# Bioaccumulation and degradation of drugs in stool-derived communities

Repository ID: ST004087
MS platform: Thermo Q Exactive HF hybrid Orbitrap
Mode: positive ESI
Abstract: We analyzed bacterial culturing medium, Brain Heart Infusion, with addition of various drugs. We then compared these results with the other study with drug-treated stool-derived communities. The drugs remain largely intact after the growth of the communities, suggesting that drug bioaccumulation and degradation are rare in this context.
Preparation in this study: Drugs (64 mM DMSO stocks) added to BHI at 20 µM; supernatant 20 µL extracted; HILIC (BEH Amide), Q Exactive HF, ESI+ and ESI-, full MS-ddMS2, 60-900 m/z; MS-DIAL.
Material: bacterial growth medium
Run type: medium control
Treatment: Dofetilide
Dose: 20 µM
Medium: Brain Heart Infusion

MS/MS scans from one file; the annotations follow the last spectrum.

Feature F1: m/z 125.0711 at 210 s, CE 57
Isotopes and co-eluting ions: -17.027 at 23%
(82.066,10) (C5H8N+);(83.061,11) (C4H7N2+);(84.045,63) (C4H6NO+);(107.061,20) (C6H7N2+);(125.071,100) (C6H9N2O+ precursor)
Feature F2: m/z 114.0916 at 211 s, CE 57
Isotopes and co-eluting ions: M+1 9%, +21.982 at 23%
(55.055,2) (C4H7+);(68.050,9) (C4H6N+);(69.070,10) (C5H9+);(72.938,9);(79.055,12) (C6H7+)
(86.060,4) (C4H8NO+);(90.948,6);(96.081,7) (C6H10N+);(97.065,3) (C6H9O+);(114.092,100) (C6H12NO+ precursor)
Feature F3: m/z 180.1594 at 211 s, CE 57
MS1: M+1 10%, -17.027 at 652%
(57.071,56) (C4H9+);(89.060,100) (C4H9O2+);(101.096,70) (C6H13O+);(107.070,98) (C4H11O3+);(163.133,85) (C8H19O3+)
Feature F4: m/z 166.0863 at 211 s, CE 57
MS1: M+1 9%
(79.055,3) (C6H7+);(91.055,4) (C7H7+);(95.049,5) (C6H7O+);(103.055,23) (C8H7+);(120.081,100) (C8H10N+)
(124.087,6);(166.085,4) (C9H12NO2+ precursor)
Feature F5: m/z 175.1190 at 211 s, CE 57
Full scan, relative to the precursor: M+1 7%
(60.056,29);(70.066,100) (C4H8N+);(72.081,5) (C4H10N+);(92.901,5);(112.087,3) (C5H10N3+)
(116.071,26) (C5H10NO2+);(130.098,9) (C5H12N3O+);(151.938,7);(158.093,6) (C6H12N3O2+);(175.119,43) (C6H15N4O2+ precursor)
Feature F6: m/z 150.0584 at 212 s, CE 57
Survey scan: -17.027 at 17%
(56.050,100) (C3H6N+);(61.011,93) (C2H5S+);(74.024,16) (C2H4NO2+);(87.027,21) (C4H7S+);(90.115,8)
(91.054,10);(102.056,25) (C4H8NO2+);(104.053,93) (C4H10NS+);(133.032,59) (C5H9O2S+);(150.057,8) (C5H12NO2S+ precursor)
Feature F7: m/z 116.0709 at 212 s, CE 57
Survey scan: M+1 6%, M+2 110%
(70.066,100) (C4H8N+);(116.071,15) (C5H10NO2+ precursor)
Feature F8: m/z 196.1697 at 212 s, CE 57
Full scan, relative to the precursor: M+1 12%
(53.039,1) (C4H5+);(55.018,1) (C3H3O+);(55.055,5) (C4H7+);(56.050,1) (C3H6N+);(67.055,5) (C5H7+)
(69.070,2) (C5H9+);(70.066,1) (C4H8N+);(79.055,2) (C6H7+);(81.070,5) (C6H9+);(83.086,1) (C6H11+)
(84.045,3) (C4H6NO+);(84.081,1) (C5H10N+);(91.055,1) (C7H7+);(93.070,1) (C7H9+);(95.086,4) (C7H11+)
(97.065,1) (C6H9O+);(98.060,1) (C5H8NO+);(105.070,1) (C8H9+);(119.085,1) (C9H11+);(133.102,1) (C10H13+)
(149.132,1);(161.133,1) (C12H17+);(178.159,1) (C12H20N+);(196.170,100) (C12H22NO+ precursor)
Feature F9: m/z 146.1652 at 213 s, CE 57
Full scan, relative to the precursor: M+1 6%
(58.066,7) (C3H8N+);(72.081,100) (C4H10N+);(84.081,10);(91.055,8);(112.112,25)
(118.065,7)
Feature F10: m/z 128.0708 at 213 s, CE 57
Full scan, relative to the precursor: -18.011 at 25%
(55.055,37) (C4H7+);(82.066,100) (C5H8N+);(100.076,14) (C5H10NO+);(128.071,45) (C6H10NO2+ precursor)
Feature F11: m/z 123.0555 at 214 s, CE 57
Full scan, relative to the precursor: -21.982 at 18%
(76.927,4);(80.050,37) (C5H6N+);(96.045,17) (C5H6NO+);(123.055,100) (C6H7N2O+ precursor)
Feature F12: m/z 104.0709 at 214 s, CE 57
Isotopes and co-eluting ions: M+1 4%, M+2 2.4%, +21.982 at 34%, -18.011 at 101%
(58.066,58) (C3H8N+);(61.011,8);(62.930,11);(69.034,36) (C4H5O+);(86.060,24) (C4H8NO+)
(87.044,100) (C4H7O2+);(104.071,8) (C4H10NO2+ precursor)
Feature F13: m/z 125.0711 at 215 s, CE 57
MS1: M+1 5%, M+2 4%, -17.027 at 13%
(84.001,7);(84.045,61) (C4H6NO+);(107.061,16) (C6H7N2+);(125.071,100) (C6H9N2O+ precursor)
Feature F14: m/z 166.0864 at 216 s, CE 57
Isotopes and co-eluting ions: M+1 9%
(79.055,3) (C6H7+);(91.055,4) (C7H7+ benzyl/tropylium);(93.070,3) (C7H9+);(95.049,6) (C6H7O+);(103.055,29) (C8H7+)
(120.081,100) (C8H10N+ phenylalanine immonium);(124.087,8);(166.085,4)
Feature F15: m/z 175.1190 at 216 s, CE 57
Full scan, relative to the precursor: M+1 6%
(60.056,25);(70.066,100) (C4H8N+);(72.081,7) (C4H10N+);(92.901,7);(116.071,20) (C5H10NO2+)
(130.098,9) (C5H12N3O+);(151.938,7);(158.093,6) (C6H12N3O2+);(175.119,40) (C6H15N4O2+ precursor)
Feature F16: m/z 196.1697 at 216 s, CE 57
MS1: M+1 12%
(53.039,1) (C4H5+);(55.018,1) (C3H3O+);(55.055,5) (C4H7+);(56.050,1) (C3H6N+);(67.055,6) (C5H7+)
(69.071,2) (C5H9+);(70.065,1) (C4H8N+);(79.055,3) (C6H7+);(81.070,5) (C6H9+);(83.086,1) (C6H11+)
(84.045,4) (C4H6NO+);(84.081,1) (C5H10N+);(91.055,2) (C7H7+);(93.070,2) (C7H9+);(95.086,5) (C7H11+)
(98.060,1) (C5H8NO+);(109.101,1) (C8H13+);(119.086,1) (C9H11+);(149.133,1) (C11H17+);(178.159,1) (C12H20N+)
(196.170,100) (C12H22NO+ precursor)
Feature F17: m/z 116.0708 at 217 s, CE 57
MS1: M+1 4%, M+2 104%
(70.066,100) (C4H8N+);(74.097,3);(116.071,15) (C5H10NO2+ precursor)
Feature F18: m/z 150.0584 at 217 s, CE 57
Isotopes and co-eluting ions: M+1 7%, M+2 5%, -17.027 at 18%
(56.050,100) (C3H6N+);(61.011,81) (C2H5S+);(74.024,13) (C2H4NO2+);(74.061,10) (C3H8NO+);(85.978,6)
(87.027,13) (C4H7S+);(99.874,7);(102.055,19) (C4H8NO2+);(104.053,60) (C4H10NS+);(105.044,7)
(133.032,44) (C5H9O2S+);(150.057,8)

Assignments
F1 (125.0711): The ion is C6H9N2O+.
F2 (114.0916): The ion is C6H12NO+.
F3 (180.1594): The ion is C8H22NO3+.
F4 (166.0863): Neutral formula C9H11NO2 ([M+H]+); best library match Phenylalanine, SMILES c1cccc(CC(N)C(=O)O)c1. Compound class: Organic acids and derivatives / Carboxylic acids and derivatives.
F5 (175.1190): [M+H]+, C6H14N4O2, NC(CCCNC(=N)N)C(=O)O, Arginine [level 2]
F6 (150.0584): Methionine, C5H11NO2S, [M+H]+, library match (level 2). SMILES CSCCC(N)C(=O)O. (Carboxylic acids and derivatives)
F7 (116.0709): The ion is C5H10NO2+. Likely class: Carboxylic acids and derivatives. May be an in-source fragment.
F8 (196.1697): Ion C12H22NO+, likely [M+H]+ of C12H21NO; structure open.
Structure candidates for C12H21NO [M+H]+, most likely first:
16% 5-[(E)-oct-1-enyl]pyrrolidin-2-one, CCCCCCC=CC1CCC(=O)N1
84% not listed
F9 (146.1652): spermidine, NCCCCNCCCN; C7H19N3, [M+H]+. No standard was run. Likely class: Organonitrogen compounds.
Structure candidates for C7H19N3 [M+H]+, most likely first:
93% spermidine, NCCCCNCCCN
7% not listed
F10 (128.0708): The ion is C6H10NO2+.
Structure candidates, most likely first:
31% O=C(O)C1=NCCCC1 as [M+H]+
7% Isoguvacine, O=C(O)C1=CCNCC1 as [M+H]+
4% O=C(O)C1CCC(O)CN1 as [M+H-H2O]+
4% 4-Methylene-proline, C=C1CNC(C(=O)O)C1 as [M+H]+
54% not listed
F11 (123.0555): Ion C6H7N2O+, likely [M+H]+ of C6H6N2O; structure open.
Structure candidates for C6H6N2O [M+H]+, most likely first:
48% Nicotinamide, NC(=O)c1cccnc1
21% Isonicotinamide, NC(=O)c1ccncc1
31% not listed
F12 (104.0709): Ion C4H10NO2+, likely [M+H]+ of C4H9NO2; structure open.
Structure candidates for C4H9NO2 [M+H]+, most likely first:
43% gamma-Aminobutyric acid, NCCCC(=O)O
57% not listed
F13 (125.0711): The ion is C6H9N2O+.
F14 (166.0864): [M+H]+, C9H11NO2, NC(Cc1ccccc1)C(=O)O, Phenylalanine [level 2] No standard was run, so an isomer is possible. Compound class: Organic acids and derivatives / Carboxylic acids and derivatives.
F15 (175.1190): Arginine, C6H14N4O2, [M+H]+, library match (level 2). SMILES N=C(N)NCCCC(N)C(=O)O. (Carboxylic acids and derivatives)
F16 (196.1697): The ion is C12H22NO+.
F17 (116.0708): The ion is C5H10NO2+. Likely class: Carboxylic acids and derivatives. May be an in-source fragment.
F18 (150.0584): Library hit: Methionine; C5H11NO2S; [M+H]+; CSCCC(N)C(=O)O. A positional isomer or stereoisomer could give the same spectrum. Class: Carboxylic acids and derivatives.
